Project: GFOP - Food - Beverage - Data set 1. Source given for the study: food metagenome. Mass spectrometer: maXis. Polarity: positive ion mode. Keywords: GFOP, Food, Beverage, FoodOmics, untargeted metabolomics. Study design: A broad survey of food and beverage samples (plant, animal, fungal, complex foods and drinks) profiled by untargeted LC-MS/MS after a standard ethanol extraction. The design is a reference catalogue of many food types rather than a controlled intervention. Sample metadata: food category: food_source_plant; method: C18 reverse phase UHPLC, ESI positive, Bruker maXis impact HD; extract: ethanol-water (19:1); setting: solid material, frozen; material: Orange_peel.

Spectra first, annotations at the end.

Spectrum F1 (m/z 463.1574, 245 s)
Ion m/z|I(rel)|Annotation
463.1570|100.0|C21H28NaO10+ (precursor)
283.0940|33.9|C15H16NaO4+
301.1049|9.9|C15H18NaO5+
284.0970|6.4|
203.1052|2.1|
302.1084|2.0|
303.1174|1.8|
189.0539|1.7|C11H9O3+
177.0548|1.7|C10H9O3+
147.0434|1.6|C9H7O2+
203.0507|1.5|
228.0873|1.4|
190.0574|1.3|
127.0390|1.3|
191.0599|1.1|
243.1019|1.1|
Spectrum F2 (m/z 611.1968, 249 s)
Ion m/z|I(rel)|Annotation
301.0707|100.0|C16H13O6+
303.0858|68.5|C16H15O6+
302.0740|15.7|
153.0185|13.4|C7H5O4+
304.0895|12.2|
177.0544|7.1|C10H9O3+
195.0293|4.4|C9H7O5+
Spectrum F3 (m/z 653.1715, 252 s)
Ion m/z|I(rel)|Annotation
347.0759|100.0|C17H15O8+
348.0800|24.6|
327.1440|15.4|C16H23O7+
127.0392|11.3|C6H7O3+
241.1432|4.7|C13H21O4+
309.1343|4.4|
261.1117|3.9|
145.0487|3.9|
345.0972|3.8|
332.0512|3.6|
349.0797|3.6|
328.1460|3.2|
187.0605|3.1|
Spectrum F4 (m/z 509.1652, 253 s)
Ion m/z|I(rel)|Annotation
189.0544|100.0|C11H9O3+
261.1118|31.5|C15H17O4+
243.1013|27.8|C15H15O3+
190.0577|12.2|
262.1154|6.1|
244.1049|5.1|
131.0490|3.9|
Spectrum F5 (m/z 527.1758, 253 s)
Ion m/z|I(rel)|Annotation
189.0547|100.0|C11H9O3+
261.1121|61.1|C15H17O4+
243.1015|33.8|C15H15O3+
190.0582|13.5|
262.1154|11.4|
244.1053|6.3|
279.1222|3.9|
Spectrum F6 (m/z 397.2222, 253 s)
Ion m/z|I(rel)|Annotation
235.1689|100.0|C15H23O2+
217.1588|65.5|C15H21O+
159.1163|37.5|C12H15+
199.1481|29.1|C15H19+
147.1163|26.8|C11H15+
133.1008|25.7|C10H13+
119.0862|23.7|C9H11+
175.1476|21.6|C13H19+
177.1267|21.0|C12H17O+
121.1007|19.7|C9H13+
189.1650|19.6|
145.1015|19.2|C11H13+
157.1008|18.7|C12H13+
236.1730|18.1|
201.1633|16.4|
173.1312|16.2|
161.1326|15.7|C12H17+
107.0862|15.2|C8H11+
143.0845|14.1|C11H11+
105.0699|13.5|C8H9+
161.0955|13.2|C11H13O+
175.1138|12.3|
Spectrum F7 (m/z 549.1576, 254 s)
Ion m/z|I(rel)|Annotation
549.1573|100.0|C24H30NaO13+ (precursor)
505.1677|84.3|C23H30NaO11+ (CO2 lost)
283.0938|56.0|C15H16NaO4+
301.1049|38.8|C15H18NaO5+
463.1574|29.5|C21H28NaO10+ (C3H2O3 lost)
506.1712|23.0|
284.0977|9.1|
189.0543|9.0|C11H9O3+
464.1611|8.0|
302.1077|6.6|
445.1471|5.4|C21H26NaO9+
289.0536|5.1|C9H14NaO9+
261.1115|4.9|C15H17O4+
190.0579|4.6|
507.1750|4.1|
262.1159|3.4|
329.0991|2.8|
263.1180|2.8|
Spectrum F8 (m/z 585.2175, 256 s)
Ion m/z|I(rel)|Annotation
261.1120|100.0|C15H17O4+
189.0546|98.1|C11H9O3+
243.1015|43.6|C15H15O3+
262.1155|19.4|
190.0582|12.9|
244.1050|8.0|
279.1224|5.4|C15H19O5+
259.0962|4.8|C15H15O4+
Spectrum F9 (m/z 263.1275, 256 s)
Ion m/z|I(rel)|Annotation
131.0490|100.0|C9H7O+
189.0544|99.8|C11H9O3+ (C4H10O lost)
203.1070|13.7|C13H15O2+ (C2H4O2 lost)
190.0581|12.0|
159.0444|11.9|C10H7O2+
161.0595|10.7|C10H9O2+
132.0525|9.1|
103.0543|9.1|C8H7+
Spectrum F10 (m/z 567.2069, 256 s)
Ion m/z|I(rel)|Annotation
189.0545|100.0|C11H9O3+
261.1119|54.0|C15H17O4+
243.1014|42.0|C15H15O3+
190.0581|12.7|
262.1154|10.9|
244.1045|7.1|
279.1220|3.8|
Spectrum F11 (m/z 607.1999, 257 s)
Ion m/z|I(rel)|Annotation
607.1993|100.0|C27H36NaO14+ (precursor)
283.0938|15.9|C15H16NaO4+
189.0546|9.5|C11H9O3+
347.0945|8.3|C12H20NaO10+
545.1997|6.5|C26H34NaO11+ (CH2O3 lost)
261.1122|6.3|C15H17O4+
301.1049|6.0|C15H18NaO5+
547.1791|4.2|C25H32NaO12+ (C2H4O2 lost)
359.0812|3.8|C11H19O13+
262.1161|3.2|
243.1010|3.1|C15H15O3+
284.0983|2.7|
377.0904|2.7|
190.0582|2.6|
463.1580|2.5|C21H28NaO10+
546.2033|2.3|
479.1236|2.1|
263.1175|1.9|
505.1675|1.9|C23H30NaO11+
244.1046|1.6|
285.0961|1.5|
445.1457|1.4|C21H26NaO9+
Spectrum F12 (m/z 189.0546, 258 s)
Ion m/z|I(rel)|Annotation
131.0490|100.0|C9H7O+ (C2H2O2 lost)
103.0543|53.6|C8H7+ (C3H2O3 lost)
105.0446|23.4|
95.0491|10.4|
132.0523|6.5|
77.0391|5.5|C6H5+
102.0462|4.6|
104.0574|3.1|
Spectrum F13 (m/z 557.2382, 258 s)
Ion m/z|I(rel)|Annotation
189.0547|100.0|C11H9O3+
261.1122|84.0|C15H17O4+
243.1017|39.8|C15H15O3+
262.1157|15.9|
190.0583|13.2|
244.1049|7.3|
279.1226|4.6|C15H19O5+
Spectrum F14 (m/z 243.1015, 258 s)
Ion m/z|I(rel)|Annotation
131.0490|100.0|C9H7O+
189.0544|48.1|C11H9O3+ (C4H6 lost)
159.0442|20.1|C10H7O2+ (C5H8O lost)
213.0546|15.9|C13H9O3+ (C2H6 lost)
173.0596|15.6|C11H9O2+ (C4H6O lost)
175.0385|12.7|C10H7O3+ (C5H8 lost)
185.0594|11.4|C12H9O2+ (C3H6O lost)
145.0647|10.8|C10H9O+ (C5H6O2 lost)
103.0542|10.6|C8H7+
128.0616|10.4|C10H8+•
115.0544|9.9|C9H7+
201.0541|9.3|C12H9O3+ (C3H6 lost)
117.0701|8.6|C9H9+
132.0527|7.3|
143.0482|7.3|C10H7O+
187.0385|7.3|C11H7O3+ (C4H8 lost)
129.0690|7.3|C10H9+
199.0394|6.7|C12H7O3+ (C3H8 lost)
203.0697|6.2|C12H11O3+ (C3H4 lost)
171.0448|6.0|C11H7O2+ (C4H8O lost)
147.0442|5.9|C9H7O2+ (C6H8O lost)
155.0848|5.7|C12H11+ (C3H4O3 lost)
Spectrum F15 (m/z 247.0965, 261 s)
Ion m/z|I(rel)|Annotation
175.0388|100.0|C10H7O3+ (C4H8O lost)
147.0441|22.1|C9H7O2+
247.0962|13.6|C14H15O4+ (precursor)
176.0424|10.2|
159.0430|6.1|C10H7O2+ (C4H8O2 lost)
119.0492|5.7|C8H7O+
229.0856|4.6|C14H13O3+ (H2O lost)
131.0504|4.5|
189.0540|4.5|C11H9O3+ (C3H6O lost)
187.0410|4.1|
98.9752|3.4|
Spectrum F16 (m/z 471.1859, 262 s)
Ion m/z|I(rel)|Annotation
219.0651|100.0|C12H11O4+
220.0680|12.9|
291.1231|11.3|C16H19O5+
273.1114|5.9|C16H17O4+
214.0980|3.7|
Spectrum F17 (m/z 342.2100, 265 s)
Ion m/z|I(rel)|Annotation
203.1786|100.0|C15H23+
121.1018|50.7|C9H13+
133.1014|43.8|C10H13+
235.1510|18.7|C15H23S+
147.1165|18.3|C11H15+
107.0867|16.9|
163.1486|15.7|C12H19+
109.1019|15.5|C8H13+
95.0859|13.9|C7H11+
203.1072|13.7|
204.1818|12.9|
105.0698|11.7|C8H9+
161.1335|11.6|
135.1186|10.8|
340.2095|9.8|
201.1608|9.7|
159.1161|8.4|C12H15+
145.0974|7.9|
266.1731|7.6|
93.0689|7.0|C7H9+
119.0871|7.0|
131.0875|5.9|
Spectrum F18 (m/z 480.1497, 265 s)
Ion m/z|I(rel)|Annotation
318.0977|100.0|C16H16NO6+
215.1430|60.6|C15H19O+
217.1586|50.7|C15H21O+
233.1535|40.1|C15H21O2+
127.0390|31.4|C6H7O3+
235.1694|29.0|
133.1007|22.8|C10H13+
319.1010|20.6|
145.0503|17.2|C6H9O4+
303.0732|16.7|C15H13NO6+•
175.1484|16.6|C13H19+
159.0282|16.1|C6H7O5+
135.0810|15.6|C9H11O+
109.0277|14.3|C6H5O2+
119.0853|13.5|C9H11+
157.1017|12.6|C12H13+
159.1162|12.5|C12H15+
199.1482|11.6|C15H19+
173.1329|11.2|C13H17+
161.0961|11.0|C11H13O+
145.0996|10.7|
175.1088|9.0|
Spectrum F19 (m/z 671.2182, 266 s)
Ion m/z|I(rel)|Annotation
261.1122|100.0|C15H17O4+
189.0547|89.9|C11H9O3+
243.1016|77.2|C15H15O3+
262.1155|18.6|
244.1049|14.8|
127.0390|12.2|C6H7O3+
190.0580|11.5|
279.1227|6.4|C15H19O5+
231.0499|4.3|C9H11O7+
375.0927|3.9|
291.0719|3.4|
109.0287|3.3|
201.0548|3.2|
187.0396|3.2|
213.0405|3.0|
Spectrum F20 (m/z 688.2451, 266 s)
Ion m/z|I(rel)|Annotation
261.1122|100.0|C15H17O4+
189.0548|61.6|C11H9O3+
243.1019|45.3|C15H15O3+
649.2103|19.8|
262.1157|18.0|
127.0389|11.3|C6H7O3+
244.1046|8.4|
190.0583|7.0|
283.0946|6.8|
279.1233|5.9|C15H19O5+
301.1051|5.2|
375.0929|4.0|C15H19O11+
231.0505|4.0|C9H11O7+
145.0500|3.4|
291.0704|3.4|
209.0452|3.3|
551.1758|3.2|
Spectrum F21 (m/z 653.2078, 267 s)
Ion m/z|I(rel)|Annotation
189.0548|100.0|C11H9O3+
261.1117|72.7|C15H17O4+
243.1014|69.8|C15H15O3+
244.1053|13.5|
262.1158|13.4|
190.0581|13.3|
347.0758|12.9|C17H15O8+
127.0390|6.3|C6H7O3+
279.1229|5.4|C15H19O5+
201.0544|3.6|
187.0384|3.5|
348.0801|3.2|
Spectrum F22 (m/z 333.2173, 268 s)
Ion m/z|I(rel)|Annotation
333.2172|100.0|C19H29N2O3+ (precursor)
316.1908|39.6|C19H26NO3+ (NH3 lost)
244.2053|15.6|C17H26N+ (C2H3NO3 lost)
264.1480|15.1|
287.2114|12.2|C18H27N2O+ (CH2O2 lost)
274.1795|11.6|C17H24NO2+ (C2H5NO lost)
289.2273|7.7|C18H29N2O+ (CO2 lost)
249.1240|7.0|C13H17N2O3+ (C6H12 lost)
228.1758|6.9|
230.1914|6.7|
317.1943|5.4|
159.1169|4.8|C12H15+
194.0795|4.8|
218.1899|4.7|C15H24N+
145.1015|4.5|C11H13+
133.1008|4.2|C10H13+
208.0965|4.2|C11H14NO3+
146.0948|4.0|
148.1133|3.7|
123.1151|3.7|
166.0856|3.4|C9H12NO2+
121.0998|3.4|
Spectrum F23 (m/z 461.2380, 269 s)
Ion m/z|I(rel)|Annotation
195.1741|100.0|C13H23O+
127.0383|65.3|C6H7O3+
139.1119|56.2|C9H15O+
177.1629|47.9|C13H21+
111.1170|41.8|C8H15+
145.0512|36.5|
137.1317|30.3|C10H17+
109.0289|27.7|C6H5O2+
105.0185|26.8|C3H5O4+
213.1850|26.6|C13H25O2+
85.0288|24.3|C4H5O2+
121.1027|20.5|
159.0295|18.5|C6H7O5+
231.0505|16.7|C9H11O7+
135.1153|16.4|
228.0876|13.3|
140.1143|12.7|
196.1779|12.7|
87.0070|11.8|C3H3O3+
97.0292|11.4|C5H5O2+
125.0967|9.2|C8H13O+
213.0374|8.9|
Spectrum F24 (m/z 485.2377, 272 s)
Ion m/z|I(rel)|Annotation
237.1849|100.0|C15H25O2+
238.1881|20.7|
217.1586|20.2|C15H21O+
219.1740|11.7|C15H23O+
235.1685|10.0|C15H23O2+
127.0388|9.8|C6H7O3+
201.1645|7.1|C15H21+
133.1011|7.0|C10H13+
159.1165|5.8|C12H15+
121.1012|5.4|C9H13+
107.0859|5.3|C8H11+
161.1324|5.2|C12H17+
189.1640|4.7|C14H21+
231.0499|4.6|C9H11O7+
145.0491|4.5|C6H9O4+
111.0803|4.3|C7H11O+
149.1323|4.3|C11H17+
145.1015|4.3|C11H13+
135.1160|4.1|C10H15+
123.1169|4.0|C9H15+
159.0289|3.9|
175.1480|3.7|
Spectrum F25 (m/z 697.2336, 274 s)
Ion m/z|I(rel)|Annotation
247.0963|100.0|C14H15O4+
127.0388|48.7|C6H7O3+
145.0492|24.6|C6H9O4+
229.0852|18.6|C14H13O3+
248.0998|15.8|
271.0809|11.6|C12H15O7+
103.0390|10.4|C4H7O3+
187.0585|9.1|
187.0408|8.0|
289.0915|5.8|C12H17O8+
109.0283|5.4|C6H5O2+
97.0285|5.3|C5H5O2+
163.0606|4.4|C6H11O5+
128.0427|4.0|
253.0704|3.8|
230.0895|3.1|
433.1353|3.0|

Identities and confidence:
F1 (463.1574): Ion C21H28NaO10+, likely [M+Na]+ of C21H28O10; structure open.
Candidates for C21H28O10 [M+Na]+, with the chance of each: COc1ccc2ccc(=O)oc2c1CC(O)C(C)(C)OC1OC(CO)C(O)C(O)C1O (17%) | none of these (83%)
F2 (611.1968): [M+H]+ of C28H34O15. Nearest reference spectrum Hesperidin, C1(COC2OC(C)C(O)C(O)C2O)OC(Oc2cc(O)c3c(c2)OC(c2ccc(OC)c(O)c2)CC3=O)C(O)C(O)C1O; the fit is partial, so an isomer is as likely. Ambiguous: Neohesperidin (COc1ccc(C2CC(=O)c3c(O)cc(OC4OC(CO)C(O)C(O)C4OC4OC(C)C(O)C(O)C4O)cc3O2)cc1O) fits too.
F3 (653.1715): The ion is C29H33O17+.
F4 (509.1652): The ion is C24H29O12+.
F5 (527.1758): The ion is C24H31O13+.
F6 (397.2222): Level 3: related to the [M+H-H2O]+ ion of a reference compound, CC(=O)CCC1=C(C)C(OC2OC(CO)C(O)C(O)C2O)C(O)CC1(C)C, with +C2H2 (+26.0157 Da). Ion formula C21H33O7+. The link is tentative.
F7 (549.1576): Ion C24H30NaO13+, likely [M+Na]+ of C24H30O13; structure open.
F8 (585.2175): The ion is C27H37O14+.
F9 (263.1275): Ion C15H19O4+, likely [M+H]+ of C15H18O4; structure open. Likely class: Coumarins and derivatives.
Candidates for C15H18O4 [M+H]+, with the chance of each: Osthol, COc1ccc2ccc(=O)oc2c1CCC(C)(C)O (10%) | COc1ccc2ccc(=O)oc2c1CC(O)C(C)C (in silico) (7%) | none of these (83%)
F10 (567.2069): The ion is C27H35O13+.
F11 (607.1999): Ion C27H36NaO14+, likely [M+Na]+ of C27H36O14; structure open.
Candidates for C27H36O14 [M+Na]+, with the chance of each: COc1cc2oc(=O)ccc2cc1CC(O)C(C)(C)OC1OC(COC(=O)CC(C)(O)CC(=O)O)C(O)C(O)C1O (in silico) (17%) | none of these (83%)
F12 (189.0546): The ion is C11H9O3+.
Candidates for C11H10O4 [M+H-H2O]+, with the chance of each: 8-(hydroxymethyl)-7-methoxy-2H-chromen-2-one, COc1ccc2ccc(=O)oc2c1CO (11%) | none of these (89%)
F13 (557.2382): The ion is C30H37O10+.
F14 (243.1015): The ion is C15H15O3+. Likely class: Coumarins and derivatives. Possibly an in-source product of F8.
F15 (247.0965): The ion is C14H15O4+.
F16 (471.1859): Ion C22H31O11+, likely [M+H]+ of C22H30O11; structure open.
Candidates for C22H30O11 [M+H]+, with the chance of each: COc1cc2oc(=O)ccc2c(OC)c1CC(O)C(C)(C)OC1OC(CO)C(O)C(O)C1O (16%) | COc1cc(OC)c2ccc(=O)oc2c1CC(O)C(C)(C)OC1OC(CO)C(O)C(O)C1O (in silico) (7%) | none of these (77%)
F17 (342.2100): The ion is C18H32NO3S+.
F18 (480.1497): Ion C22H26NO11+, likely [M+H]+ of C22H25NO11; structure open.
F19 (671.2182): Ion C30H39O17+, likely [M+H]+ of C30H38O17; structure open.
F20 (688.2451): Ion C30H42NO17+, likely [M+NH4]+ of C30H38O17; structure open.
F21 (653.2078): The ion is C30H37O16+.
F22 (333.2173): Ion C19H29N2O3+, likely [M+H]+ of C19H28N2O3; structure open.
F23 (461.2380): Ion C22H37O10+, likely [M+H]+ of C22H36O10; structure open.
Candidates for C22H36O10 [M+H]+, with the chance of each: CC(CCC1C(C)CC(=O)CC1(C)C)OC1OC(COC(=O)CC(=O)O)C(O)C(O)C1O (in silico) (10%) | none of these (90%)
F24 (485.2377): The ion is C24H37O10+.
F25 (697.2336): Ion C32H41O17+, likely [M+H]+ of C32H40O17; structure open.
